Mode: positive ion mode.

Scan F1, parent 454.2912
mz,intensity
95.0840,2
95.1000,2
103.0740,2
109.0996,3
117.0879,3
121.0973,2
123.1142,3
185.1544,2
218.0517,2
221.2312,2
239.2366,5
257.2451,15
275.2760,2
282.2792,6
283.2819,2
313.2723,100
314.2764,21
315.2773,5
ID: Level 3: LPE 16:0 | C21H44NO7P | [M+H]+. Retention 512 s.
Assigned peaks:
239.2366 C16H31O+
257.2451 C16H33O2+
282.2792 C18H36NO+
313.2723 C19H37O3+

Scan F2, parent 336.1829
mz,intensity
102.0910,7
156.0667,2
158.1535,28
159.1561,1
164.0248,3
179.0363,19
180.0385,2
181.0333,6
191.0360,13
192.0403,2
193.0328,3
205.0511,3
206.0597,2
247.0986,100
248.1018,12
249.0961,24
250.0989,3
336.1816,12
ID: Tentative: Hydroxychloroquine (C18H26ClN3O, [M+H]+), CCN(CCO)CCCC(C)Nc1ccnc2cc(Cl)ccc12, or a close isomer. Retention 97 s.
Assigned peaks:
102.0910 C5H12NO+
158.1535 C9H20NO+
179.0363 C9H8ClN2+
191.0360 C10H8ClN2+
205.0511 C11H10ClN2+
247.0986 C14H16ClN2+
336.1816 C18H27ClN3O+ (precursor)

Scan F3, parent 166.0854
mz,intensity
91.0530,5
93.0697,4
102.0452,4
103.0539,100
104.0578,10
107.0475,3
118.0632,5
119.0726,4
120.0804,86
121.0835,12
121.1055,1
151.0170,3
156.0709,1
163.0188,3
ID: Best structure, with high confidence: Phenylalanine, NC(Cc1ccccc1)C(=O)O (C9H11NO2, [M+H]+). Class: Carboxylic acids and derivatives. Retention 34 s.
Chance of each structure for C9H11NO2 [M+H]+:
Phenylalanine, NC(Cc1ccccc1)C(=O)O 0.92
something else 0.08
Assigned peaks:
91.0530 C7H7+ benzyl/tropylium
93.0697 C7H9+
103.0539 C8H7+
120.0804 C8H10N+ phenylalanine immonium

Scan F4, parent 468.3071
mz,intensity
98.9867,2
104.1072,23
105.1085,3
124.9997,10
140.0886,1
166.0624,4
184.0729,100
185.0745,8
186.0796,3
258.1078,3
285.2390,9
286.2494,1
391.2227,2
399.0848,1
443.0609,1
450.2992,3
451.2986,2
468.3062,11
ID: Fragments are those of a lysophosphatidylcholine. Mass fits LPC 14:0, C22H46NO7P, as [M+H]+. The spectrum gives chain length, not branching or attachment site. Retention 476 s.
Assigned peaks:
104.1072 C5H14NO+
124.9997 C2H6O4P+
166.0624 C5H13NO3P+
184.0729 C5H15NO4P+
468.3062 C22H47NO7P+ (precursor)

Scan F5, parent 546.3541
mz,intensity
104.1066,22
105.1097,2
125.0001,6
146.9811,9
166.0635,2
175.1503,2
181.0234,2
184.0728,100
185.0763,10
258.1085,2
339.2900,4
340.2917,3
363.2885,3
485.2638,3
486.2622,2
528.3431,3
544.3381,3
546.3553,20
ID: Ion C28H53NO7P+, likely [M+H]+ of C28H52NO7P; structure open. Class: Glycerophospholipids. Retention 529 s.
Assigned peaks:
104.1066 C5H14NO+
125.0001 C2H6O4P+
184.0728 C5H15NO4P+
339.2900 C21H39O3+
546.3553 C28H53NO7P+ (precursor)

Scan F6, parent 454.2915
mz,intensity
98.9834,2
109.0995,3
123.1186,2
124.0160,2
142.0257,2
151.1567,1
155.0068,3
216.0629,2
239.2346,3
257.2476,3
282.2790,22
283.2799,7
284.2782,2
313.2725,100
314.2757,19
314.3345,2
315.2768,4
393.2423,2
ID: Level 3: LPE 16:0 | C21H44NO7P | [M+H]+. Branching and the place of the chain on the backbone are not determined. Retention 518 s.
Assigned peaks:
282.2790 C18H36NO+
313.2725 C19H37O3+

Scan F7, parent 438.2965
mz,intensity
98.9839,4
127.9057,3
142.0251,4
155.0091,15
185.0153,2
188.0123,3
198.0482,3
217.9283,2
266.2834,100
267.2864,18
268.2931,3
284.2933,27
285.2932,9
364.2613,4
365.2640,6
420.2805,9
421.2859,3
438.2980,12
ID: Ion C21H45NO6P+, likely [M+H]+ of C21H44NO6P; structure open. Class: Glycerophospholipids. Retention 531 s.
Assigned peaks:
142.0251 C2H9NO4P+
155.0091 C3H8O5P+
266.2834 C18H36N+
284.2933 C18H38NO+
438.2980 C21H45NO6P+ (precursor)

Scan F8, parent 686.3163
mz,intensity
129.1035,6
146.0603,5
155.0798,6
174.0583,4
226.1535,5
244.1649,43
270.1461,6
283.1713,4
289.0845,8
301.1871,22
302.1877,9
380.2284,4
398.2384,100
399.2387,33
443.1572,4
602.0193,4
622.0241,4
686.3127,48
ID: Ion C29H48N7O10S+, likely [M+H]+ of C29H47N7O10S; structure open. Class: Polypeptides. Retention 148 s.
Chance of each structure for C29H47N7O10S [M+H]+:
CSCCC(NC(C)=O)C(=O)NC(CC(=O)O)C(=O)N1CCCC1C(=O)NCC(=O)N1CCCC1C(=O)NC(CCCCN)C(=O)O (in silico) 0.21
something else 0.79
Assigned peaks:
146.0603 C9H8NO+
174.0583 C7H12NO2S+
226.1535 C11H20N3O2+
244.1649 C11H22N3O3+
301.1871 C13H25N4O4+
686.3127 C29H48N7O10S+ (precursor)

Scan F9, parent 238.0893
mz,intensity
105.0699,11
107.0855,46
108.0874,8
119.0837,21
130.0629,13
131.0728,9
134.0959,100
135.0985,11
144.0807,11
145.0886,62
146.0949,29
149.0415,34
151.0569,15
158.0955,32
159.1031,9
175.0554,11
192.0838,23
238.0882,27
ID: Ion C12H16NO2S+, likely [M+H]+ of C12H15NO2S; structure open. Class: Carboxylic acids and derivatives. Retention 250 s.
Chance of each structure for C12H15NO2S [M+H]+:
2-(3,4-dimethylphenyl)-1,3-thiazolidine-4-carboxylic acid, Cc1ccc(C2NC(C(=O)O)CS2)cc1C 0.13
2-(3,5-dimethylphenyl)-1,3-thiazolidine-4-carboxylic acid, Cc1cc(C)cc(C2NC(C(=O)O)CS2)c1 0.13
something else 0.74
Assigned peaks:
105.0699 C8H9+
107.0855 C8H11+
134.0959 C9H12N+
144.0807 C10H10N+
149.0415 C9H9S+
151.0569 C9H11S+
158.0955 C11H12N+
192.0838 C11H14NS+
238.0882 C12H16NO2S+ (precursor)

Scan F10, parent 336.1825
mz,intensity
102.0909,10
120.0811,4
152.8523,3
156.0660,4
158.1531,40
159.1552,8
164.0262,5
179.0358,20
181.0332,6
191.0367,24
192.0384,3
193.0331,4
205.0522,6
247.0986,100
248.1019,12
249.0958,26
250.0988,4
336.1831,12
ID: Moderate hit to Hydroxychloroquine, n1ccc(NC(C)CCCN(CC)CCO)c2ccc(Cl)cc12; C18H26ClN3O as [M+H]+. The formula is firmer than the structure. Class: Quinolines and derivatives. Retention 55 s.
Assigned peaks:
102.0909 C5H12NO+
158.1531 C9H20NO+
179.0358 C9H8ClN2+
191.0367 C10H8ClN2+
205.0522 C11H10ClN2+
247.0986 C14H16ClN2+
336.1831 C18H27ClN3O+ (precursor)

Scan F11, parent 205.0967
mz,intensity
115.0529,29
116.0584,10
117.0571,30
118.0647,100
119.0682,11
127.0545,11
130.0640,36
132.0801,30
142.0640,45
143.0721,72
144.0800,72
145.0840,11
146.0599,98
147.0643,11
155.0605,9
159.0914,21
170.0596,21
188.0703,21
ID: Tryptophan, C11H12N2O2, [M+H]+, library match (level 2). SMILES c1(CC(N)C(=O)O)c[nH]c2ccccc12 No standard was run, so an isomer is possible. Retention 61 s.
Assigned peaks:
115.0529 C9H7+
118.0647 C8H8N+
127.0545 C10H7+
130.0640 C9H8N+ indolylmethyl (quinolinium)
132.0801 C9H10N+
142.0640 C10H8N+
144.0800 C10H10N+
146.0599 C9H8NO+
159.0914 C10H11N2+ tryptophan immonium
170.0596 C11H8NO+
188.0703 C11H10NO2+

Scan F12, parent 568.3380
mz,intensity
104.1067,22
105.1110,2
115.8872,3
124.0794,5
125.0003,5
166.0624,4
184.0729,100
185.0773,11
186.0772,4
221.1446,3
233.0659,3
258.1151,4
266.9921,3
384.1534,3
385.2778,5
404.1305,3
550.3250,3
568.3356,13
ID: Lipid: LPC 22:6 (C30H50NO7P, [M+H]+). Double-bond position and branching are not determined. Retention 516 s.
Assigned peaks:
104.1067 C5H14NO+
125.0003 C2H6O4P+
184.0729 C5H15NO4P+
568.3356 C30H51NO7P+ (precursor)

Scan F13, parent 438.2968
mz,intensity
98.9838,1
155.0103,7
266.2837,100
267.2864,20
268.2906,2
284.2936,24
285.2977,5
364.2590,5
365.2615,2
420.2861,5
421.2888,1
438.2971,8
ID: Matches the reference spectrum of LPE O-16:1: C21H44NO6P, ion [M+H]+. Belongs to ether lysophosphatidylethanolamine. Retention 532 s.
Assigned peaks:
98.9838 H4O4P+
155.0103 C3H8O5P+
266.2837 C18H36N+
284.2936 C18H38NO+
364.2590 C18H39NO4P+
420.2861 C21H43NO5P+
438.2971 C21H45NO6P+ (precursor)

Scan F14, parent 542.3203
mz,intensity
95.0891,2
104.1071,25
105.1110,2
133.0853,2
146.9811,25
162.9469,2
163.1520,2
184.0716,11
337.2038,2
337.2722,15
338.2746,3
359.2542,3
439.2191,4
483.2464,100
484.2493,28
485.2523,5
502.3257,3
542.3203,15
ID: Ion C26H50NNaO7P+, likely [M+Na]+ of C26H50NO7P; structure open. Retention 510 s.
Assigned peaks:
104.1071 C5H14NO+
146.9811 C2H5NaO4P+
483.2464 C23H41NaO7P+
542.3203 C26H50NNaO7P+ (precursor)

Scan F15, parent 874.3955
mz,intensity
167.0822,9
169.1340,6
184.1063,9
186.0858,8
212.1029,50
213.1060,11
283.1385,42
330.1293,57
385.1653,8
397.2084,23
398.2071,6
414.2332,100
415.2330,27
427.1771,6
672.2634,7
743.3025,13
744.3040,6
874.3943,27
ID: Ion C36H60N9O14S+, likely [M+H]+ of C36H59N9O14S; structure open. Class: Carboxylic acids and derivatives. Retention 239 s.
Assigned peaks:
169.1340 C9H17N2O+
186.0858 C7H12N3O3+
874.3943 C36H60N9O14S+ (precursor)

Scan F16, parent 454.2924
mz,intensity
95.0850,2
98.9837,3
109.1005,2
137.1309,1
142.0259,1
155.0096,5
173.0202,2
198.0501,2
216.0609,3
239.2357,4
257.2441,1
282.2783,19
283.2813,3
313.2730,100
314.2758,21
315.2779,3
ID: Lipid: LPE 16:0 (C21H44NO7P, [M+H]+). Branching and the place of the chain on the backbone are not determined. Retention 520 s.
Assigned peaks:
155.0096 C3H8O5P+
239.2357 C16H31O+
282.2783 C18H36NO+
313.2730 C19H37O3+

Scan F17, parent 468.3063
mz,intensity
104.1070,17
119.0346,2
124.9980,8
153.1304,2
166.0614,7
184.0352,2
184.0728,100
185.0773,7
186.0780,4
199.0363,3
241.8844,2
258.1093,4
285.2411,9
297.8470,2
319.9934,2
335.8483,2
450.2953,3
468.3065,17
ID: Level 3: LPC 14:0 | C22H46NO7P | [M+H]+. The spectrum gives chain length, not branching or attachment site. Retention 478 s.
Assigned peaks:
104.1070 C5H14NO+
166.0614 C5H13NO3P+
184.0728 C5H15NO4P+
285.2411 C17H33O3+
468.3065 C22H47NO7P+ (precursor)

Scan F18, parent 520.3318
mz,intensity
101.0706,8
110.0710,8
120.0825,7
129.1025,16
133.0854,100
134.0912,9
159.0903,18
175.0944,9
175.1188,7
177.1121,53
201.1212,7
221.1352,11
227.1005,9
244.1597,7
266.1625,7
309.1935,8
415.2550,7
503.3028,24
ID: The ion is C22H50NO12+. Another ion of the same compound would help confirm this. Retention 220 s.
Assigned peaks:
133.0854 C6H13O3+
177.1121 C8H17O4+
503.3028 C22H47O12+

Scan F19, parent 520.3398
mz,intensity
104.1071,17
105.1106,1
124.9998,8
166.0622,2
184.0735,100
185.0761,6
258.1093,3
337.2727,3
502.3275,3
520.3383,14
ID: Level 3: LPC 18:2 | C26H50NO7P | [M+H]+. Retention 512 s.
Assigned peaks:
104.1071 C5H14NO+
124.9998 C2H6O4P+
184.0735 C5H15NO4P+
520.3383 C26H51NO7P+ (precursor)

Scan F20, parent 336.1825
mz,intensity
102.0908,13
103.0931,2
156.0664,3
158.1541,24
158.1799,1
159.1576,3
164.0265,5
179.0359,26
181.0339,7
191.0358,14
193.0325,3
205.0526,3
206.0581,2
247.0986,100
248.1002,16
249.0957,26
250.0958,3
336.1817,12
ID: Formula C18H26ClN3O, ion [M+H]+. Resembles Hydroxychloroquine (CCN(CCO)CCCC(C)Nc1ccnc2cc(Cl)ccc12) but not peak for peak; possibly an isomer. Retention 82 s.
Assigned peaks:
102.0908 C5H12NO+
158.1541 C9H20NO+
164.0265 C9H7ClN+
179.0359 C9H8ClN2+
191.0358 C10H8ClN2+
205.0526 C11H10ClN2+
247.0986 C14H16ClN2+
336.1817 C18H27ClN3O+ (precursor)

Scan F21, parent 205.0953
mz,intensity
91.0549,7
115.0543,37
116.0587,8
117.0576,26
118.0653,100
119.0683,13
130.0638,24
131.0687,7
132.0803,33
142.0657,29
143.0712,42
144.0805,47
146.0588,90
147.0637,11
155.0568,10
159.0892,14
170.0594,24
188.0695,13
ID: C11H12N2O2, seen as [M+H]+. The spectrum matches Tryptophan, C(N)(Cc1c[nH]c2ccccc12)C(=O)O (MSI level 2). A positional isomer or stereoisomer could give the same spectrum. Retention 49 s.
Assigned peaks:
91.0549 C7H7+
115.0543 C9H7+
118.0653 C8H8N+
130.0638 C9H8N+ indolylmethyl (quinolinium)
132.0803 C9H10N+
142.0657 C10H8N+
144.0805 C10H10N+
146.0588 C9H8NO+
170.0594 C11H8NO+
188.0695 C11H10NO2+

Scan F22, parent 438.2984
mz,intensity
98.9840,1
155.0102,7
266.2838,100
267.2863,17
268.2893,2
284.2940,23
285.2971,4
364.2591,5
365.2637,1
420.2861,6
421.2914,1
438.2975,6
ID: [M+H]+ of LPE O-16:1, C21H44NO6P; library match, given at the level the spectrum supports. Compound class: ether lysophosphatidylethanolamine. Retention 534 s.
Assigned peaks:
98.9840 H4O4P+
155.0102 C3H8O5P+
266.2838 C18H36N+
284.2940 C18H38NO+
364.2591 C18H39NO4P+
420.2861 C21H43NO5P+
438.2975 C21H45NO6P+ (precursor)

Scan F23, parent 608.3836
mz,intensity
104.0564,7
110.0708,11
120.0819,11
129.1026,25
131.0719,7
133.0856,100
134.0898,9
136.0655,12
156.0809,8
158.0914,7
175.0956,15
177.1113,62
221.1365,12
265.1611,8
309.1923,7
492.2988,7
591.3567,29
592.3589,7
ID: Best structure, with high confidence: HO-PEG13-OH, OCCOCCOCCOCCOCCOCCOCCOCCOCCOCCOCCOCCOCCO (C26H54O14, [M+NH4]+). Class: Organooxygen compounds. Retention 237 s.
Chance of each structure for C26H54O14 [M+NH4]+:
HO-PEG13-OH, OCCOCCOCCOCCOCCOCCOCCOCCOCCOCCOCCOCCOCCO 1.00
something else 0.00
Assigned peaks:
133.0856 C6H13O3+
156.0809 C11H10N+
175.0956 C8H15O4+
177.1113 C8H17O4+
221.1365 C10H21O5+
591.3567 C26H55O14+

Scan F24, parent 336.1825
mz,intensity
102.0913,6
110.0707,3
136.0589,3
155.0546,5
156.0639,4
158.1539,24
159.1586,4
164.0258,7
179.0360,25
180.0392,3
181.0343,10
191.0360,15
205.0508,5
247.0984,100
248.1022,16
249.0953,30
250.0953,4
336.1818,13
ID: C18H26ClN3O, [M+H]+: Hydroxychloroquine or an isomer (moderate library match). CCN(CCO)CCCC(C)Nc1ccnc2cc(Cl)ccc12. Retention 57 s.
Assigned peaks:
102.0913 C5H12NO+
158.1539 C9H20NO+
164.0258 C9H7ClN+
179.0360 C9H8ClN2+
191.0360 C10H8ClN2+
205.0508 C11H10ClN2+
247.0984 C14H16ClN2+
336.1818 C18H27ClN3O+ (precursor)

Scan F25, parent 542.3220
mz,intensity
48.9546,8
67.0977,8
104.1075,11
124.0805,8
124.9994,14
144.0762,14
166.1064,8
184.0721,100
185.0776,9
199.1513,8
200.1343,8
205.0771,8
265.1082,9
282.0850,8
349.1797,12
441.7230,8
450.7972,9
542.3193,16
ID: [M+H]+ of LPC 20:5, C28H48NO7P (rule-based lipid annotation). Retention 492 s.
Assigned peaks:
104.1075 C5H14NO+
124.9994 C2H6O4P+
166.1064 C6H16NO4+
184.0721 C5H15NO4P+
542.3193 C28H49NO7P+ (precursor)

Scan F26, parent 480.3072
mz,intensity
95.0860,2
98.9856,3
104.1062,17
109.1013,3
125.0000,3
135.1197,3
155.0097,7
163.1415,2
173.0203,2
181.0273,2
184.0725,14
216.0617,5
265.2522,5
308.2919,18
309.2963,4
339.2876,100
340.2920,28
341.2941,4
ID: The ion is C23H47NO7P+. Class: Glycerophospholipids. Retention 533 s.
Assigned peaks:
104.1062 C5H14NO+
155.0097 C3H8O5P+
184.0725 C5H15NO4P+
216.0617 C5H15NO6P+
265.2522 C18H33O+
308.2919 C20H38NO+
339.2876 C21H39O3+

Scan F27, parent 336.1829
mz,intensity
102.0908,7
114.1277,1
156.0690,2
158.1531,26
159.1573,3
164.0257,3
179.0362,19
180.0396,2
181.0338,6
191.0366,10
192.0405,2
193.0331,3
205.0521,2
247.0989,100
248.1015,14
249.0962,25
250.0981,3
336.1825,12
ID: Tentative: Hydroxychloroquine (C18H26ClN3O, [M+H]+), CCN(CCO)CCCC(C)Nc1ccnc2cc(Cl)ccc12, or a close isomer. Belongs to Organoheterocyclic compounds / Quinolines and derivatives. Retention 98 s.
Assigned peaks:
102.0908 C5H12NO+
158.1531 C9H20NO+
164.0257 C9H7ClN+
179.0362 C9H8ClN2+
191.0366 C10H8ClN2+
247.0989 C14H16ClN2+
336.1825 C18H27ClN3O+ (precursor)

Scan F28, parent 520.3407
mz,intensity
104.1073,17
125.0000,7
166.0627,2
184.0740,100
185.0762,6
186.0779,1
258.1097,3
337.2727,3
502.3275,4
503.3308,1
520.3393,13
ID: Lipid: LPC 18:2 (C26H50NO7P, [M+H]+). Double-bond position and branching are not determined. Retention 510 s.
Assigned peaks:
104.1073 C5H14NO+
125.0000 C2H6O4P+
502.3275 C26H49NO6P+
520.3393 C26H51NO7P+ (precursor)

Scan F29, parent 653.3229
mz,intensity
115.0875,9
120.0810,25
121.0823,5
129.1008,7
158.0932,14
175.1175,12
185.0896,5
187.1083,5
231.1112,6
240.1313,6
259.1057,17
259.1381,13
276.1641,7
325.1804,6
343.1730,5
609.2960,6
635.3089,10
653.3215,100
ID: Ion C37H44F3N2O5+; neutral C37H43F3N2O5, RDBE 16; structure open. Retention 164 s.
Assigned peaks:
115.0875 C5H11N2O+
129.1008 C6H13N2O+
185.0896 C6H12F3N2O+
187.1083 C8H15N2O3+
609.2960 C35H40F3N2O4+
635.3089 C37H42F3N2O4+
653.3215 C37H44F3N2O5+ (precursor)

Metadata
Organism or sample type: Homo sapiens
Mass spectrometer: maXis
Sample: material: gastrointestinal mucosal biopsy or stool; method: aqueous extract, maXis
Title: Human dataset
Repository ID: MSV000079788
